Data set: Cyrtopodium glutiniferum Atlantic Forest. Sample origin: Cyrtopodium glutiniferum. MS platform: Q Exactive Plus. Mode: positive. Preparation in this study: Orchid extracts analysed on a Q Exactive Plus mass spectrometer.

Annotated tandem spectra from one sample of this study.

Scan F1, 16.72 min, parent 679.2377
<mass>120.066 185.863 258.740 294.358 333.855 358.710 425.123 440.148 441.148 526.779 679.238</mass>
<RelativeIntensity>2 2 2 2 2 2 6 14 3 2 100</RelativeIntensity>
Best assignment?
No annotation.

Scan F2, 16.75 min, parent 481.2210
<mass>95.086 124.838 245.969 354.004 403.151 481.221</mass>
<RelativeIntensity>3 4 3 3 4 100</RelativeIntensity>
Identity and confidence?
No confident match or formula.

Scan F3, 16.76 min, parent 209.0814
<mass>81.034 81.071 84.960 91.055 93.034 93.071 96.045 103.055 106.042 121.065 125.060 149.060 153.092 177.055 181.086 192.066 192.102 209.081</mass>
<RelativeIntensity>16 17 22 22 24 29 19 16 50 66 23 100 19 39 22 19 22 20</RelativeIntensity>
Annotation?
Composition C11H13O4+; not identified further. (p = 1.00).
Fragment ions: 81.034 C5H5O+; 81.071 C6H9+; 91.055 C7H7+; 93.034 C6H5O+; 93.071 C7H9+; 103.055 C8H7+; 106.042 C7H6O+•; 121.065 C8H9O+ loss of C3H4O3; 125.060 C7H9O2+ loss of C4H4O2; 149.060 C9H9O2+ loss of C2H4O2; 153.092 C9H13O2+ loss of C2O2; 177.055 C10H9O3+ loss of CH4O; 181.086 C10H13O3+ loss of CO; 209.081 precursor

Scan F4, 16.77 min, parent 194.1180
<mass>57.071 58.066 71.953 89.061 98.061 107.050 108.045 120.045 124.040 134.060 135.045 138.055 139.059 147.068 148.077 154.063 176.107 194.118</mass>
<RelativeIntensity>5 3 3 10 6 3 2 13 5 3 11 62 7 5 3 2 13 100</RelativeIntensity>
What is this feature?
Likely formula C11H15NO2 ([M+H]+, ion C11H16NO2+). (p = 0.87).
Fragment ions: 57.071 C4H9+; 58.066 C3H8N+; 98.061 C5H8NO+ loss of C6H8O; 107.050 C7H7O+ loss of C4H9NO; 120.045 C7H6NO+ loss of C4H10O; 124.040 C6H6NO2+ loss of C5H10; 134.060 C8H8NO+ loss of C3H8O; 135.045 C8H7O2+ loss of C3H9N; 138.055 C7H8NO2+ loss of C4H8; 148.077 C9H10NO+ loss of C2H6O; 176.107 C11H14NO+ loss of H2O; 194.118 precursor

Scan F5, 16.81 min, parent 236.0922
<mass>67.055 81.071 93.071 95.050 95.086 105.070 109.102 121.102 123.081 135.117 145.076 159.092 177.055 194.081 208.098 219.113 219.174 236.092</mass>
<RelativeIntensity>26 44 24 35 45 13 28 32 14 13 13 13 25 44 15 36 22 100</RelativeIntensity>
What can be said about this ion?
Composition C12H14NO4+; not identified further. (p = 0.97).
Fragment ions: 67.055 C5H7+; 81.071 C6H9+; 93.071 C7H9+; 95.050 C6H7O+; 95.086 C7H11+; 105.070 C8H9+; 121.102 C9H13+; 123.081 C8H11O+; 177.055 C10H9O3+ loss of C2H5NO; 194.081 C10H12NO3+ loss of C2H2O; 208.098 C11H14NO3+ loss of CO; 236.092 precursor
